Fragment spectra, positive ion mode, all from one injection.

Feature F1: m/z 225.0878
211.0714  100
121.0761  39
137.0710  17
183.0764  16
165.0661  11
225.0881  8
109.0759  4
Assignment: C10H13N2O4+; most likely C10H12N2O4 as [M+H]+. No structure assigned. Estimated probability 0.78. Observed at 4.3 min.
Assigned peaks: 225.0881 C10H13N2O4+ (precursor); 211.0714 C9H11N2O4+ (loss of CH2); 183.0764 C8H11N2O3+ (loss of C2H2O); 165.0661 C8H9N2O2+ (loss of C2H4O2); 137.0710 C7H9N2O+ (loss of C3H4O3); 121.0761 C7H9N2+; 109.0759 C6H9N2+

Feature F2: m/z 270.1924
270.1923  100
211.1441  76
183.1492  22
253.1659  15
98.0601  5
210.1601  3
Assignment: Composition C12H24N5O2+; not identified further. Likely class: Carboxylic acids and derivatives. Estimated probability 1.00. Observed at 4.3 min.
Assigned peaks: 270.1923 C12H24N5O2+ (precursor); 253.1659 C12H21N4O2+ (loss of NH3); 211.1441 C11H19N2O2+ (loss of CH5N3); 210.1601 C11H20N3O+ (loss of CH4N2O); 183.1492 C10H19N2O+ (loss of C2H5N3O); 98.0601 C5H8NO+

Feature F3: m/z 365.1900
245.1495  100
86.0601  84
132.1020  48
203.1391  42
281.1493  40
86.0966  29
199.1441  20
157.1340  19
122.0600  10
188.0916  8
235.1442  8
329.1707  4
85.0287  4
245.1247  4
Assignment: C15H29N2O8+; most likely C15H28N2O8 as [M+H]+. No structure assigned. Likely class: Carboxylic acids and derivatives. Estimated probability 0.94. Observed at 4.3 min.
Assigned peaks: 329.1707 C15H25N2O6+ (loss of 2 H2O); 281.1493 C14H21N2O4+ (loss of CH8O4); 245.1495 C11H21N2O4+; 235.1442 C13H19N2O2+; 203.1391 C9H19N2O3+; 199.1441 C10H19N2O2+; 188.0916 C8H14NO4+; 157.1340 C8H17N2O+; 132.1020 C6H14NO2+; 122.0600 C7H8NO+; 86.0966 C5H12N+; 86.0601 C4H8NO+; 85.0287 C4H5O2+

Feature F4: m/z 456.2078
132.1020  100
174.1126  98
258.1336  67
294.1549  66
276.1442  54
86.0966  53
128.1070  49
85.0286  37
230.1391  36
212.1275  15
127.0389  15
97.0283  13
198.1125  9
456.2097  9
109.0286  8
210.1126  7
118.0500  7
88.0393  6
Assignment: C18H34NO12+; most likely C18H33NO12 as [M+H]+. No structure assigned. Estimated probability 0.98. Observed at 4.3 min.
Assigned peaks: 456.2097 C18H34NO12+ (precursor); 294.1549 C12H24NO7+; 276.1442 C12H22NO6+; 258.1336 C12H20NO5+; 230.1391 C11H20NO4+; 212.1275 C11H18NO3+; 210.1126 C11H16NO3+; 198.1125 C10H16NO3+; 174.1126 C8H16NO3+; 132.1020 C6H14NO2+; 128.1070 C7H14NO+; 127.0389 C6H7O3+; 118.0500 C4H8NO3+; 109.0286 C6H5O2+; 97.0283 C5H5O2+; 88.0393 C3H6NO2+; 86.0966 C5H12N+; 85.0286 C4H5O2+
Chance of each structure for C18H33NO12 [M+H]+: CC(C)CC(NC1OC(CO)C(OC2OC(CO)C(O)C(O)C2O)C(O)C1O)C(=O)O: 17%; none of these: 83%

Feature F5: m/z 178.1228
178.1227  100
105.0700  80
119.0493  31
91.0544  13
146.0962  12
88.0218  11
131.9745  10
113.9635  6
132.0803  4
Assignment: C11H16NO+; most likely C11H15NO as [M+H]+. No structure assigned. Estimated probability 0.96. Observed at 4.4 min.
Assigned peaks: 178.1227 C11H16NO+ (precursor); 146.0962 C10H12N+ (loss of CH4O); 132.0803 C9H10N+ (loss of C2H6O); 119.0493 C8H7O+ (loss of C3H9N); 105.0700 C8H9+ (loss of C3H7NO); 91.0544 C7H7+ (loss of C4H9NO)

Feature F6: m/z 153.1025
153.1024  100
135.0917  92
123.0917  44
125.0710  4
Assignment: C8H13N2O+; most likely C8H12N2O as [M+H]+. No structure assigned. Estimated probability 0.95. Observed at 4.4 min.
Assigned peaks: 153.1024 C8H13N2O+ (precursor); 135.0917 C8H11N2+ (loss of H2O); 125.0710 C6H9N2O+ (loss of C2H4); 123.0917 C7H11N2+ (loss of CH2O)
Chance of each structure for C8H12N2O [M+H]+: 2-(3,6-dimethylpyrazin-2-yl)ethanol, Cc1cnc(C)c(CCO)n1: 30%; 2-(5,6-dimethylpyrazin-2-yl)ethanol, Cc1ncc(CCO)nc1C: 7%; Cc1cnc(CCO)c(C)n1 (in silico): 6%; none of these: 57%

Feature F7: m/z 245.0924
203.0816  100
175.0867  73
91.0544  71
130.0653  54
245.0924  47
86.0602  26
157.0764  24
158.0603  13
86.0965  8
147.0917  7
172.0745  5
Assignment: C13H13N2O3+; most likely C13H12N2O3 as [M+H]+. No structure assigned. Estimated probability 0.75. Observed at 4.4 min.
Assigned peaks: 245.0924 C13H13N2O3+ (precursor); 203.0816 C11H11N2O2+ (loss of C2H2O); 175.0867 C10H11N2O+ (loss of C3H2O2); 158.0603 C10H8NO+ (loss of C3H5NO2); 157.0764 C10H9N2+ (loss of C3H4O3); 147.0917 C9H11N2+ (loss of C4H2O3); 130.0653 C9H8N+; 91.0544 C7H7+; 86.0602 C4H8NO+
Chance of each structure for C13H12N2O3 [M+H]+: 1-acetyl-3-benzylidenepiperazine-2,5-dione, CC(=O)N1CC(=O)NC(=Cc2ccccc2)C1=O: 48%; none of these: 52%

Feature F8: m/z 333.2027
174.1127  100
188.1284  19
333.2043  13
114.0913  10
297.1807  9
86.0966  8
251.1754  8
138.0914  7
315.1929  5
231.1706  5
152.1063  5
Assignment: C15H29N2O6+; most likely C15H28N2O6 as [M+H]+. No structure assigned. Likely class: Carboxylic acids and derivatives. Estimated probability 0.99. Observed at 4.4 min.
Assigned peaks: 333.2043 C15H29N2O6+ (precursor); 315.1929 C15H27N2O5+ (loss of H2O); 297.1807 C15H25N2O4+ (loss of 2 H2O); 251.1754 C14H23N2O2+ (loss of CH6O4); 231.1706 C11H23N2O3+; 188.1284 C9H18NO3+; 174.1127 C8H16NO3+; 152.1063 C9H14NO+; 138.0914 C8H12NO+; 114.0913 C6H12NO+; 86.0966 C5H12N+

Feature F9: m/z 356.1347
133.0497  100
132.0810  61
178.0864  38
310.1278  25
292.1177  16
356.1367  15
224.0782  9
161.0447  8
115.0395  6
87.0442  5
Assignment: C16H22NO8+; most likely C16H21NO8 as [M+H]+. No structure assigned. Estimated probability 0.84. Observed at 4.5 min.
Assigned peaks: 356.1367 C16H22NO8+ (precursor); 310.1278 C15H20NO6+ (loss of CH2O2); 292.1177 C15H18NO5+ (loss of CH2O2 + H2O); 178.0864 C10H12NO2+; 161.0447 C6H9O5+; 133.0497 C5H9O4+; 132.0810 C9H10N+; 115.0395 C5H7O3+; 87.0442 C4H7O2+
Chance of each structure for C16H21NO8 [M+H]+: O=C(OCC(O)C(O)C(O)C(O)C(=O)O)C1Cc2ccccc2CN1 (in silico): 9%; O=C(O)C1Cc2ccccc2CN1C(=O)C(O)C(O)C(O)C(O)CO (in silico): 9%; none of these: 82%

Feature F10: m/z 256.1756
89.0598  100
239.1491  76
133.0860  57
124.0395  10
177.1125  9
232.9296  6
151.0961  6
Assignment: [M+NH4]+ of C10H22O6: pentaethylene glycol, OCCOCCOCCOCCOCCO. Likely class: Organooxygen compounds. Estimated probability 0.91. Observed at 4.5 min.
Assigned peaks: 239.1491 C10H23O6+ (loss of NH3); 177.1125 C8H17O4+ (loss of C2H9NO2); 151.0961 C6H15O4+; 133.0860 C6H13O3+; 89.0598 C4H9O2+
Chance of each structure for C10H22O6 [M+NH4]+: pentaethylene glycol, OCCOCCOCCOCCOCCO: 91%; none of these: 9%

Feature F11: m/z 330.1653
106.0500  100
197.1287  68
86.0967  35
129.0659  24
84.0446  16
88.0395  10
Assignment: Composition C14H24N3O6+; not identified further. Likely class: Carboxylic acids and derivatives. Estimated probability 1.00. Observed at 4.5 min.
Assigned peaks: 197.1287 C10H17N2O2+; 129.0659 C5H9N2O2+; 106.0500 C3H8NO3+; 88.0395 C3H6NO2+; 86.0967 C5H12N+; 84.0446 C4H6NO+
Chance of each structure: Glu-Leu-Ser, CC(C)CC(NC(=O)C(N)CCC(=O)O)C(=O)NC(CO)C(=O)O as [M+H-H2O]+: 12%; CC(C)CC(NC(=O)C1CCC(=O)N1)C(=O)NC(CO)C(=O)O as [M+H]+ (in silico): 7%; Glu-Ile-Ser, CCC(C)C(NC(=O)C(N)CCC(=O)O)C(=O)NC(CO)C(=O)O as [M+H-H2O]+: 4%; none of these: 77%

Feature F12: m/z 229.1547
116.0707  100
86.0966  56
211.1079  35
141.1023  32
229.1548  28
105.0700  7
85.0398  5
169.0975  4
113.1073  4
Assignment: Composition C11H21N2O3+; not identified further. Estimated probability 0.98. Observed at 4.6 min.
Assigned peaks: 229.1548 C11H21N2O3+ (precursor); 169.0975 C8H13N2O2+ (loss of C3H8O); 141.1023 C7H13N2O+ (loss of C4H8O2); 116.0707 C5H10NO2+; 113.1073 C6H13N2+; 105.0700 C8H9+; 86.0966 C5H12N+; 85.0398 C3H5N2O+

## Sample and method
MS platform: Q-Exactive
Preparation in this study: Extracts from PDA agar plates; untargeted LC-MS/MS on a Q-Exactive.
Medium: PDA agar
Run type: medium control
Study: Fusarium - Serratia Interaction
Tags: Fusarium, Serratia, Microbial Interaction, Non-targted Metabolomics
